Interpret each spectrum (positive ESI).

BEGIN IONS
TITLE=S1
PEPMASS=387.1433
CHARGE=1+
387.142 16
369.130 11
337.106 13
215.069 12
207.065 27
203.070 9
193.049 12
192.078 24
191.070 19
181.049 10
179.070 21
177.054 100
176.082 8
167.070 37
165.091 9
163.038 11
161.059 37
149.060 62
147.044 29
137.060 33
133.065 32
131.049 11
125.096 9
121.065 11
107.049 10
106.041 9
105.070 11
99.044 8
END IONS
The ion is C21H23O7+. Confidence 0.99. Retention 232 s.
Fragment ions: m/z 99.044 C5H7O2+; m/z 105.070 C8H9+; m/z 107.049 C7H7O+; m/z 121.065 C8H9O+; m/z 125.096 C8H13O+; m/z 131.049 C9H7O+; m/z 133.065 C9H9O+; m/z 137.060 C8H9O2+; m/z 147.044 C9H7O2+; m/z 149.060 C9H9O2+; m/z 161.059 C10H9O2+; m/z 163.038 C9H7O3+; m/z 165.091 C10H13O2+; m/z 167.070 C9H11O3+; m/z 177.054 C10H9O3+; m/z 179.070 C10H11O3+; m/z 181.049 C9H9O4+; m/z 191.070 C11H11O3+; m/z 192.078 C11H12O3+•; m/z 193.049 C10H9O4+; m/z 203.070 C12H11O3+; m/z 207.065 C11H11O4+; m/z 215.069 C13H11O3+; m/z 337.106 C20H17O5+; m/z 387.142 C21H23O7+ precursor

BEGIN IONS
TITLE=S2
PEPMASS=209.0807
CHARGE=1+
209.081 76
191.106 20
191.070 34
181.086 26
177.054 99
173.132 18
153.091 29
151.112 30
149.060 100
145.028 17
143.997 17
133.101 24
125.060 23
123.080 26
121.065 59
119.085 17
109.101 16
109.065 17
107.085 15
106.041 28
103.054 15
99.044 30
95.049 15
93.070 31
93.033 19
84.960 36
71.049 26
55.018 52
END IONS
The ion is C11H13O4+. Confidence 1.00. Retention 230 s.
Fragment ions: m/z 55.018 C3H3O+; m/z 71.049 C4H7O+; m/z 93.033 C6H5O+; m/z 93.070 C7H9+; m/z 95.049 C6H7O+; m/z 99.044 C5H7O2+; m/z 103.054 C8H7+; m/z 106.041 C7H6O+•; m/z 107.085 C8H11+; m/z 109.065 C7H9O+; m/z 109.101 C8H13+; m/z 119.085 C9H11+; m/z 121.065 C8H9O+; m/z 123.080 C8H11O+; m/z 125.060 C7H9O2+; m/z 145.028 C9H5O2+; m/z 149.060 C9H9O2+; m/z 153.091 C9H13O2+; m/z 177.054 C10H9O3+; m/z 181.086 C10H13O3+; m/z 191.070 C11H11O3+; m/z 209.081 C11H13O4+ precursor

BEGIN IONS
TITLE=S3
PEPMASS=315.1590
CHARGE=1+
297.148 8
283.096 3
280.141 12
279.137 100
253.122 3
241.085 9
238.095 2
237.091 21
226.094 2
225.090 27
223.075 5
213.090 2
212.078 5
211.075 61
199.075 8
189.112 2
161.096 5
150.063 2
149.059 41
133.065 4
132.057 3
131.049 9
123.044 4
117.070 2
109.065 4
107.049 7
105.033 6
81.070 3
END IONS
The ion is C19H23O4+. Confidence 1.00. Retention 230 s.
Fragment ions: m/z 105.033 C7H5O+; m/z 107.049 C7H7O+; m/z 109.065 C7H9O+; m/z 123.044 C7H7O2+; m/z 131.049 C9H7O+; m/z 149.059 C9H9O2+; m/z 161.096 C11H13O+; m/z 199.075 C13H11O2+; m/z 211.075 C14H11O2+; m/z 225.090 C15H13O2+; m/z 237.091 C16H13O2+; m/z 241.085 C15H13O3+; m/z 279.137 C19H19O2+; m/z 297.148 C19H21O3+

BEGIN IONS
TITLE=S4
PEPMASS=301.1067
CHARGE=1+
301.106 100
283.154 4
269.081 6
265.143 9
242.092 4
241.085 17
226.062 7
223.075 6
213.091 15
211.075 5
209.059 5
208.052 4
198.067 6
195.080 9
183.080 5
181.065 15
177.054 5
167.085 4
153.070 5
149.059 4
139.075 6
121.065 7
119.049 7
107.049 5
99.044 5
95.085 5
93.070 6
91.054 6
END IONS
The ion is C17H17O5+. Confidence 1.00. Retention 231 s.
Fragment ions: m/z 91.054 C7H7+; m/z 93.070 C7H9+; m/z 95.085 C7H11+; m/z 99.044 C5H7O2+; m/z 107.049 C7H7O+; m/z 119.049 C8H7O+; m/z 121.065 C8H9O+; m/z 139.075 C8H11O2+; m/z 149.059 C9H9O2+; m/z 153.070 C12H9+; m/z 167.085 C13H11+; m/z 177.054 C10H9O3+; m/z 181.065 C13H9O+; m/z 183.080 C13H11O+; m/z 195.080 C14H11O+; m/z 198.067 C13H10O2+•; m/z 208.052 C14H8O2+•; m/z 209.059 C14H9O2+; m/z 211.075 C14H11O2+; m/z 213.091 C14H13O2+; m/z 223.075 C15H11O2+; m/z 226.062 C14H10O3+•; m/z 241.085 C15H13O3+; m/z 269.081 C16H13O4+; m/z 301.106 C17H17O5+ precursor

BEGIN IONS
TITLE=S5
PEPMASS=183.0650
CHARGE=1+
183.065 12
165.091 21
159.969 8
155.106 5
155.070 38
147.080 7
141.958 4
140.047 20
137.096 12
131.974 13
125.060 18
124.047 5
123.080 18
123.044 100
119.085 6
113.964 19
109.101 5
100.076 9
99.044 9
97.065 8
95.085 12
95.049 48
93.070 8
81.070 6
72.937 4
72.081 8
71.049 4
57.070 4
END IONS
Tentative: Syringaldehyde (C9H10O4, [M+H]+), COc1cc(C=O)cc(OC)c1O, or a close isomer. Retention 232 s.
Fragment ions: m/z 95.049 C6H7O+; m/z 123.044 C7H7O2+; m/z 140.047 C7H8O3+•; m/z 155.070 C8H11O3+; m/z 183.065 C9H11O4+ precursor

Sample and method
Source given for the study: built environment
Mass spectrometer: Q Exactive
Preparation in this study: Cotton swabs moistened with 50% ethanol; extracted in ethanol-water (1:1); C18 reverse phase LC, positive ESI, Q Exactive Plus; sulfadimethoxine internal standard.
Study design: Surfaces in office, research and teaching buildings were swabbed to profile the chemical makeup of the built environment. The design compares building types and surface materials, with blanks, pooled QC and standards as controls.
Extract: 50% ethanol
Surface location: WomensRestroom_DoorHandle
Method: C18 positive ESI Q Exactive Plus
Material: metal surface swab
Setting: office building
Project: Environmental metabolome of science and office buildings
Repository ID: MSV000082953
